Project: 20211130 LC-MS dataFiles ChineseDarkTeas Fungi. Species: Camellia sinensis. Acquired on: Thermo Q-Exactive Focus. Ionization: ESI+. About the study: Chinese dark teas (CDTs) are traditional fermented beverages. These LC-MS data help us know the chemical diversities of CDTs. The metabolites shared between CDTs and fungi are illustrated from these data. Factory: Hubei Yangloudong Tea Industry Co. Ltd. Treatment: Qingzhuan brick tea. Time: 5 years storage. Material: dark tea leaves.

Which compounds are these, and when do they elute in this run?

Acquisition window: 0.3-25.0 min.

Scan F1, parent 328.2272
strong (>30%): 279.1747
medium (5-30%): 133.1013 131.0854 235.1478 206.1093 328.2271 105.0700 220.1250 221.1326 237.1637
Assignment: C21H30NO2+; most likely C21H26O2 as [M+NH4]+. No structure assigned. (p = 0.82). RT 18.8 min.
Annotated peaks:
- m/z 105.0700 C8H9+
- m/z 131.0854 C10H11+
- m/z 133.1013 C10H13+
- m/z 235.1478 C18H19+ (loss of C3H11NO2)
- m/z 237.1637 C18H21+ (loss of C3H9NO2)
- m/z 279.1747 C20H23O+ (loss of CH7NO)
- m/z 328.2271 C21H30NO2+ (precursor)

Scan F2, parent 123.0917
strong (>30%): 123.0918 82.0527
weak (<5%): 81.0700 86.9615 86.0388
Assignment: C7H11N2+; most likely C7H10N2 as [M+H]+. No structure assigned. (p = 0.91). RT 22.2 min.
Annotated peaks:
- m/z 81.0700 C6H9+ (loss of CH2N2)
- m/z 123.0918 C7H11N2+ (precursor)

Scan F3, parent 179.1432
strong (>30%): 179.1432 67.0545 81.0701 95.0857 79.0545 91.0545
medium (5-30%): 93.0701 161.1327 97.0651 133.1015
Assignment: Ion formula C12H19O+; adduct and structure open. (p = 1.00). RT 18.3 min.
Annotated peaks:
- m/z 67.0545 C5H7+
- m/z 79.0545 C6H7+
- m/z 81.0701 C6H9+ (loss of C6H10O)
- m/z 91.0545 C7H7+ (loss of C5H12O)
- m/z 93.0701 C7H9+ (loss of C5H10O)
- m/z 95.0857 C7H11+ (loss of C5H8O)
- m/z 97.0651 C6H9O+ (loss of C6H10)
- m/z 133.1015 C10H13+ (loss of C2H6O)
- m/z 161.1327 C12H17+ (loss of H2O)
- m/z 179.1432 C12H19O+ (precursor)

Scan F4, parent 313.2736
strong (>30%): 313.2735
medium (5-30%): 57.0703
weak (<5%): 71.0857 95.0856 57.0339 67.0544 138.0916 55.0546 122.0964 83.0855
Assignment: Ion formula C19H37O3+; adduct and structure open. (p = 1.00). RT 18.6 min.
Annotated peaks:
- m/z 55.0546 C4H7+
- m/z 57.0339 C3H5O+
- m/z 57.0703 C4H9+
- m/z 67.0544 C5H7+
- m/z 71.0857 C5H11+
- m/z 83.0855 C6H11+
- m/z 95.0856 C7H11+
- m/z 313.2735 C19H37O3+ (precursor)

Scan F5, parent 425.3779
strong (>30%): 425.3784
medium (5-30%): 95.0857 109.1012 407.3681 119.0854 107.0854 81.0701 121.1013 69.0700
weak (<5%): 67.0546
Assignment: Ion formula C30H49O+; adduct and structure open. (p = 0.99). RT 19.9 min.
Annotated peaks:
- m/z 67.0546 C5H7+
- m/z 69.0700 C5H9+
- m/z 81.0701 C6H9+
- m/z 95.0857 C7H11+
- m/z 107.0854 C8H11+
- m/z 109.1012 C8H13+
- m/z 119.0854 C9H11+
- m/z 121.1013 C9H13+
- m/z 407.3681 C30H47+ (loss of H2O)
- m/z 425.3784 C30H49O+ (precursor)

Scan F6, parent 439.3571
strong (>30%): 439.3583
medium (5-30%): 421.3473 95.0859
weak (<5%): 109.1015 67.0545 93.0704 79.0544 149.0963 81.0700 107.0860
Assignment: Ion formula C30H47O2+; adduct and structure open. (p = 1.00). RT 19.7 min.
Annotated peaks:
- m/z 67.0545 C5H7+
- m/z 79.0544 C6H7+
- m/z 81.0700 C6H9+
- m/z 93.0704 C7H9+
- m/z 95.0859 C7H11+
- m/z 107.0860 C8H11+
- m/z 109.1015 C8H13+
- m/z 149.0963 C10H13O+
- m/z 421.3473 C30H45O+ (loss of H2O)
- m/z 439.3583 C30H47O2+ (precursor)

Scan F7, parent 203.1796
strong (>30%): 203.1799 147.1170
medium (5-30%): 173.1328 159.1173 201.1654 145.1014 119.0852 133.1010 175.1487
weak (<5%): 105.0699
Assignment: Ion formula C15H23+; adduct and structure open. (p = 1.00). RT 18.2 min.
Annotated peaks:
- m/z 105.0699 C8H9+ (loss of C7H14)
- m/z 119.0852 C9H11+ (loss of C6H12)
- m/z 133.1010 C10H13+ (loss of C5H10)
- m/z 145.1014 C11H13+ (loss of C4H10)
- m/z 147.1170 C11H15+ (loss of C4H8)
- m/z 159.1173 C12H15+ (loss of C3H8)
- m/z 173.1328 C13H17+ (loss of C2H6)
- m/z 175.1487 C13H19+ (loss of C2H4)
- m/z 203.1799 C15H23+ (precursor)

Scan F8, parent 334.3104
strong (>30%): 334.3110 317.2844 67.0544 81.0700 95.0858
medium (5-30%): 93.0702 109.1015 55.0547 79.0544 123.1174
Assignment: Ion formula C22H40NO+; adduct and structure open. (p = 1.00). RT 20.6 min.
Annotated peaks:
- m/z 55.0547 C4H7+
- m/z 67.0544 C5H7+
- m/z 79.0544 C6H7+
- m/z 81.0700 C6H9+
- m/z 93.0702 C7H9+
- m/z 95.0858 C7H11+
- m/z 109.1015 C8H13+
- m/z 123.1174 C9H15+
- m/z 317.2844 C22H37O+ (loss of NH3)
- m/z 334.3110 C22H40NO+ (precursor)
